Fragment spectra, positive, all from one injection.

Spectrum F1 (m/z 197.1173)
93.070 → 22 [C7H9+ (loss of C4H8O3)]; 105.070 → 21 [C8H9+ (loss of C3H8O3)]; 107.086 → 59 [C8H11+ (loss of C3H6O3)]; 121.101 → 15; 127.050 → 68; 133.101 → 60 [C10H13+ (loss of CH2O2 + H2O)]; 135.117 → 59 [C10H15+ (loss of CH2O3)]; 161.096 → 34 [C11H13O+ (loss of 2 H2O)]; 179.107 → 100 [C11H15O2+ (loss of H2O)]; 197.117 → 63 [C11H17O3+ (precursor)]
Result: Loliolide, C11H16O3, [M+H]+, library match (level 2). SMILES CC1(C)CC(O)CC2(C)OC(=O)C=C12. Observed at 9.1 min.

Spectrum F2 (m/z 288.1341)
120.081 → 40 [C8H10N+ (loss of C7H8N2O3)]; 125.071 → 69 [C6H9N2O+ (loss of C9H9NO2)]; 128.107 → 17 [C7H14NO+ (loss of C8H4N2O2)]; 141.066 → 25 [C6H9N2O2+ (loss of C9H9NO)]; 153.066 → 14 [C7H9N2O2+ (loss of C8H9NO)]; 195.077 → 100 [C9H11N2O3+ (loss of C6H7N)]; 242.081 → 18 [C14H12NO3+ (loss of CH6N2)]; 242.129 → 34 [C14H16N3O+ (loss of CH2O2)]; 270.076 → 29; 288.133 → 25 [C15H18N3O3+ (precursor)]
Result: Level 4: C15H18N3O3+. Observed at 8.9 min.

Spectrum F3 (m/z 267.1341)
123.055 → 15 [C6H7N2O+ (loss of C7H12O3)]; 151.050 → 15 [C7H7N2O2+ (loss of C6H12O2)]; 163.050 → 16 [C8H7N2O2+ (loss of C5H12O2)]; 175.050 → 8; 200.070 → 19 [C12H10NO2+ (loss of CH9NO2)]; 204.089 → 15 [C11H12N2O2+•]; 205.097 → 34 [C11H13N2O2+ (loss of C2H6O2)]; 217.097 → 42 [C12H13N2O2+ (loss of CH6O2)]; 235.107 → 100 [C12H15N2O3+ (loss of CH4O)]; 249.124 → 27 [C13H17N2O3+ (loss of H2O)]
Result: Best ion formula, uncertain: C13H19N2O4+. (p = 0.58). Observed at 9.2 min.

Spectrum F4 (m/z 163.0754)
79.055 → 33 [C6H7+ (loss of C4H4O2)]; 91.055 → 16 [C7H7+ (loss of C3H4O2)]; 93.070 → 22 [C7H9+ (loss of C3H2O2)]; 107.049 → 16 [C7H7O+ (loss of C3H4O)]; 107.086 → 36 [C8H11+ (loss of C2O2)]; 115.054 → 10 [C9H7+ (loss of CH4O2)]; 117.070 → 54 [C9H9+ (loss of CH2O2)]; 121.065 → 13 [C8H9O+ (loss of C2H2O)]; 135.080 → 74 [C9H11O+ (loss of CO)]; 163.075 → 100 [C10H11O2+ (precursor)]
Result: Composition C10H11O2+; not identified further. (p = 1.00). Observed at 8.8 min.

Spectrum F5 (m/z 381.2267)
81.070 → 36 [C6H9+]; 85.065 → 61 [C5H9O+]; 93.070 → 53 [C7H9+]; 95.086 → 52 [C7H11+]; 107.086 → 100 [C8H11+]; 111.081 → 35 [C7H11O+]; 113.060 → 91 [C6H9O2+]; 119.086 → 40 [C9H11+]; 125.096 → 60 [C8H13O+]; 153.091 → 40 [C9H13O2+]
Result: Precursor ion composition C21H33O6+; no structure assigned. Observed at 9.1 min.

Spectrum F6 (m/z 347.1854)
71.050 → 75 [C4H7O+]; 95.086 → 80 [C7H11+]; 113.060 → 72 [C6H9O2+]; 119.086 → 95 [C9H11+]; 159.117 → 66 [C12H15+ (loss of C8H12O5)]; 175.112 → 69 [C12H15O+ (loss of C8H12O4)]; 187.112 → 74 [C13H15O+ (loss of C7H12O4)]; 311.164 → 76 [C20H23O3+ (loss of 2 H2O)]; 329.175 → 81 [C20H25O4+ (loss of H2O)]; 347.185 → 100 [C20H27O5+ (precursor)]
Result: Composition C20H27O5+; not identified further. (p = 1.00). Observed at 9.1 min.

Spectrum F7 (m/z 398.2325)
107.086 → 59 [C8H11+]; 133.101 → 61 [C10H13+]; 147.117 → 27 [C11H15+]; 175.112 → 42 [C12H15O+]; 188.107 → 100 [C12H14NO+]; 206.118 → 69 [C12H16NO2+ (loss of C12H16O2)]; 214.086 → 68 [C13H12NO2+ (loss of C11H20O2)]; 362.209 → 28; 380.220 → 31; 398.233 → 31 [C24H32NO4+ (precursor)]
Result: Best ion formula, uncertain: C24H32NO4+. (p = 0.87). Observed at 9.1 min.

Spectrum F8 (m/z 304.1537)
186.091 → 28 [C12H12NO+ (loss of C5H10O3)]; 188.107 → 67 [C12H14NO+ (loss of C5H8O3)]; 198.091 → 52 [C13H12NO+ (loss of C4H10O3)]; 206.118 → 93 [C12H16NO2+ (loss of C5H6O2)]; 216.103 → 36 [C13H14NO2+ (loss of C4H8O2)]; 216.138 → 55 [C14H18NO+ (loss of C3H4O3)]; 230.118 → 30 [C14H16NO2+ (loss of C3H6O2)]; 244.133 → 100 [C15H18NO2+ (loss of C2H4O2)]; 258.149 → 56 [C16H20NO2+ (loss of CH2O2)]; 286.144 → 49 [C17H20NO3+ (loss of H2O)]
Result: C17H22NO4+ fits the precursor and fragments; [M+H]+ of C17H21NO4. Structure not assigned. Observed at 8.9 min.

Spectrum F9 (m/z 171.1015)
83.013 → 93 [C4H3O2+ (loss of C5H12O)]; 97.065 → 15 [C6H9O+ (loss of C3H6O2)]; 101.024 → 60 [C4H5O3+ (loss of C5H10)]; 101.060 → 11 [C5H9O2+ (loss of C4H6O)]; 107.086 → 37 [C8H11+ (loss of CH2O2 + H2O)]; 125.096 → 100 [C8H13O+ (loss of CH2O2)]; 143.085 → 10; 153.091 → 85 [C9H13O2+ (loss of H2O)]; 156.093 → 16; 171.101 → 48 [C9H15O3+ (precursor)]
Result: Composition C9H15O3+; not identified further. (p = 1.00). Observed at 9.1 min.

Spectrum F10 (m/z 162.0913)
80.050 → 2 [C5H6N+ (loss of C5H6O)]; 106.066 → 2 [C7H8N+ (loss of C3H4O)]; 106.074 → 2; 117.070 → 3 [C9H9+ (loss of CH3NO)]; 118.065 → 2 [C8H8N+ (loss of C2H4O)]; 119.073 → 3; 120.081 → 32 [C8H10N+ (loss of C2H2O)]; 134.096 → 12 [C9H12N+ (loss of CO)]; 144.081 → 7 [C10H10N+ (loss of H2O)]; 162.091 → 100 [C10H12NO+ (precursor)]
Result: Composition C10H12NO+; not identified further. (p = 1.00). Observed at 8.9 min.

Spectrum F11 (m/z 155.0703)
71.050 → 1 [C4H7O+ (loss of C4H4O2)]; 79.055 → 3 [C6H7+ (loss of C2H4O3)]; 81.070 → 12 [C6H9+ (loss of C2H2O3)]; 95.050 → 1 [C6H7O+ (loss of C2H4O2)]; 95.086 → 2; 99.081 → 1 [C6H11O+ (loss of C2O2)]; 109.065 → 10 [C7H9O+ (loss of CH2O2)]; 109.102 → 2; 127.076 → 3 [C7H11O2+ (loss of CO)]; 155.070 → 100 [C8H11O3+ (precursor)]
Result: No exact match. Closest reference: 4-hydroxyphenylacetic acid, O=C(O)Cc1ccc(O)cc1 ([M+H]+ 153.0546), shifted by +2.0157 (+H2). That gives C8H10O3 ([M+H]+). The link is tentative. Observed at 8.9 min.

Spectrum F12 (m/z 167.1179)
79.055 → 7 [C6H7+ (loss of C3H8N2O)]; 81.070 → 5 [C6H9+ (loss of C3H6N2O)]; 83.061 → 5 [C4H7N2+ (loss of C5H8O)]; 93.070 → 11 [C7H9+ (loss of C2H6N2O)]; 107.086 → 42 [C8H11+ (loss of CH4N2O)]; 111.056 → 100 [C5H7N2O+ (loss of C4H8)]; 121.101 → 16; 125.071 → 10 [C6H9N2O+ (loss of C3H6)]; 149.096 → 10; 167.118 → 28 [C9H15N2O+ (precursor)]
Result: Composition C9H15N2O+; not identified further. (p = 0.98). Observed at 9.0 min.

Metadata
Sample origin: Streptomyces sp. 11-1-2
Instrument: Q Exactive
Sample: strain: 11-1-2; material: agar culture ethyl acetate extract; genotype: wild type; time: 14 days; medium: yeast extract-malt extract-starch agar
Dataset: Metabolomics of plant pathogen Streptomyces sp. 11-1-2
